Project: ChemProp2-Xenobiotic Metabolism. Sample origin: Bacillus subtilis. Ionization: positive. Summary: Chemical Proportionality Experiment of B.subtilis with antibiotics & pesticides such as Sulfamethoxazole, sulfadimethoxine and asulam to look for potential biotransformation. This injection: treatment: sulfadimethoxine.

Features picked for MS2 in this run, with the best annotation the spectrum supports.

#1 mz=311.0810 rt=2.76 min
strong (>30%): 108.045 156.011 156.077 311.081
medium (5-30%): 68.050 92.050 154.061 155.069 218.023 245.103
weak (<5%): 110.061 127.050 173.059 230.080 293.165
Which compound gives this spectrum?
Neutral formula C12H14N4O4S ([M+H]+); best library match Sulfadimethoxine, SMILES COc1cc(NS(=O)(=O)c2ccc(N)cc2)nc(OC)n1. Ambiguous: Sulfadoxine (COc1ncnc(NS(=O)(=O)c2ccc(N)cc2)c1OC) fits too.
Fragment ions: 311.081: precursor; 245.103: C12H13N4O2+ loss of H2O2S; 218.023: C6H8N3O4S+ loss of C6H7N; 156.077: C6H10N3O2+ loss of C6H5NO2S; 156.011: C6H6NO2S+ loss of C6H9N3O2; 154.061: C6H8N3O2+ loss of C6H7NO2S; 127.050: C5H7N2O2+ loss of C7H8N2O2S; 110.061: C6H8NO+; 108.045: C6H6NO+; 92.050: C6H6N+

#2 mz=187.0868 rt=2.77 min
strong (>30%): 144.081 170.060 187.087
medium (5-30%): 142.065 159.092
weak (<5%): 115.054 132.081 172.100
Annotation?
Ion C11H11N2O+, likely [M+H]+ of C11H10N2O; structure open.
Ranked candidates for C11H10N2O [M+H]+: 3,9-dihydro-2H-pyrido[3,4-b]indol-1-ol, OC1=c2[nH]c3ccccc3c2=CCN1 (0.14); 1,2,4,9-tetrahydropyrido[3,4-b]indol-3-one, O=C1Cc2c([nH]c3ccccc23)CN1 (0.03); not listed (0.83)
Fragment ions: 187.087: precursor; 170.060: C11H8NO+ loss of NH3; 159.092: C10H11N2+ loss of CO; 144.081: C10H10N+ loss of HNCO; 142.065: C10H8N+ loss of CH3NO

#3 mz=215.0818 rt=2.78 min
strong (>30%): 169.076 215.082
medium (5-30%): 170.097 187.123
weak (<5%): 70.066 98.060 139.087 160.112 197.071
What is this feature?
Ion formula C12H11N2O2+; adduct and structure open.
Fragment ions: 215.082: precursor; 169.076: C11H9N2+ loss of CH2O2

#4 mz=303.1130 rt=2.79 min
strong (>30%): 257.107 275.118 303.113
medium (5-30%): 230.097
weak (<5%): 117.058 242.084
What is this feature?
Ion C19H15N2O2+, likely [M+H]+ of C19H14N2O2; structure open. Likely class: Harmala alkaloids.
Ranked candidates for C19H14N2O2 [M+H]+: 1-(2-methylphenyl)-9H-pyrido[3,4-b]indole-3-carboxylic acid, Cc1ccccc1-c1nc(C(=O)O)cc2c1[nH]c1ccccc12 (0.34); 1-(3-methylphenyl)-9H-pyrido[3,4-b]indole-3-carboxylic acid, Cc1cccc(-c2nc(C(=O)O)cc3c2[nH]c2ccccc23)c1 (0.18); 1-(4-methylphenyl)-9H-pyrido[3,4-b]indole-3-carboxylic acid, Cc1ccc(-c2nc(C(=O)O)cc3c2[nH]c2ccccc23)cc1 (0.15); 1-benzyl-9H-pyrido[3,4-b]indole-3-carboxylic acid, O=C(O)c1cc2c([nH]c3ccccc32)c(Cc2ccccc2)n1 (0.05); 6-methyl-4-phenyl-9H-pyrido[3,4-b]indole-3-carboxylic acid, Cc1ccc2[nH]c3cnc(C(=O)O)c(-c4ccccc4)c3c2c1 (0.03); not listed (0.25)
Fragment ions: 303.113: precursor; 275.118: C18H15N2O+ loss of CO; 257.107: C18H13N2+ loss of CH2O2; 230.097: C17H12N+ loss of C2H3NO2

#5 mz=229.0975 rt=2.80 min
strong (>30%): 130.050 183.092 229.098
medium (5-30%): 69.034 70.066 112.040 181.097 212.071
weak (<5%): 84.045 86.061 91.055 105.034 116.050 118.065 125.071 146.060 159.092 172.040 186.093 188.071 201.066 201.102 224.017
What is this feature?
Ion formula C13H13N2O2+; adduct and structure open.
Fragment ions: 229.098: precursor; 212.071: C13H10NO2+ loss of NH3; 201.066: C11H9N2O2+ loss of C2H4; 188.071: C11H10NO2+ loss of C2H3N; 183.092: C12H11N2+ loss of CH2O2; 118.065: C8H8N+ loss of C5H5NO2; 112.040: C5H6NO2+ loss of C8H7N; 84.045: C4H6NO+ loss of C9H7NO; 70.066: C4H8N+ loss of C9H5NO2; 69.034: C4H5O+ loss of C9H8N2O

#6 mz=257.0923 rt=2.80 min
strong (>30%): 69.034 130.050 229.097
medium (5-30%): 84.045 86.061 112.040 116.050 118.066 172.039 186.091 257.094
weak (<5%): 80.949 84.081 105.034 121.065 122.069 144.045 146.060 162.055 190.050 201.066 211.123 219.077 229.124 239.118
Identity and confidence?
Ion formula C14H13N2O3+; adduct and structure open.
Fragment ions: 257.094: precursor; 229.097: C13H13N2O2+ loss of CO; 201.066: C11H9N2O2+ loss of C3H4O; 186.091: C12H12NO+ loss of C2HNO2; 172.039: C10H6NO2+ loss of C4H7NO; 162.055: C9H8NO2+ loss of C5H5NO; 146.060: C9H8NO+ loss of C5H5NO2; 130.050: C5H8NO3+ loss of C9H5N; 121.065: C8H9O+ loss of C6H4N2O2; 118.066: C8H8N+ loss of C6H5NO3; 116.050: C8H6N+ loss of C6H7NO3; 112.040: C5H6NO2+ loss of C9H7NO; 86.061: C4H8NO+ loss of C10H5NO2; 84.045: C4H6NO+ loss of C10H7NO2; 69.034: C4H5O+ loss of C10H8N2O2

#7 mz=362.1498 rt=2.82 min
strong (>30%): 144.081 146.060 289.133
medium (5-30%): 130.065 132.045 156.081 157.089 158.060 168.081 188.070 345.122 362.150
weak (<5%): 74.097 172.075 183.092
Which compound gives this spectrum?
Ion C21H20N3O3+, likely [M+H]+ of C21H19N3O3; structure open. Likely class: Harmala alkaloids.
Ranked candidates for C21H19N3O3 [M+H]+: Indole-3-acetyl-L-tryptophan, O=C(Cc1c[nH]c2ccccc12)NC(Cc1c[nH]c2ccccc12)C(=O)O (0.12); O=C(O)C1Cc2c([nH]c3ccccc23)C(Cc2c[nH]c3ccc(O)cc23)N1 (in silico) (0.08); O=C(O)C1Cc2c([nH]c3ccccc23)C(Cc2c(O)[nH]c3ccccc23)N1 (in silico) (0.03); not listed (0.77)
Fragment ions: 362.150: precursor; 289.133: C19H17N2O+ loss of C2H3NO2; 188.070: C11H10NO2+ loss of C10H10N2O; 183.092: C12H11N2+ loss of C9H9NO3; 168.081: C12H10N+ loss of C9H10N2O3; 158.060: C10H8NO+; 157.089: C11H11N+•; 156.081: C11H10N+; 146.060: C9H8NO+; 144.081: C10H10N+; 132.045: C8H6NO+; 130.065: C9H8N+

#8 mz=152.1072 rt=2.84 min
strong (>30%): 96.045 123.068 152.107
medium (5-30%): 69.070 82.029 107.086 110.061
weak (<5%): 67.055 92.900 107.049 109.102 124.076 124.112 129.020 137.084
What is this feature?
Ion formula C9H14NO+; adduct and structure open.
Fragment ions: 152.107: precursor; 123.068: C7H9NO+•; 110.061: C6H8NO+ loss of C3H6; 107.086: C8H11+ loss of CH3NO; 96.045: C5H6NO+ loss of C4H8; 82.029: C4H4NO+ loss of C5H10; 69.070: C5H9+ loss of C4H5NO
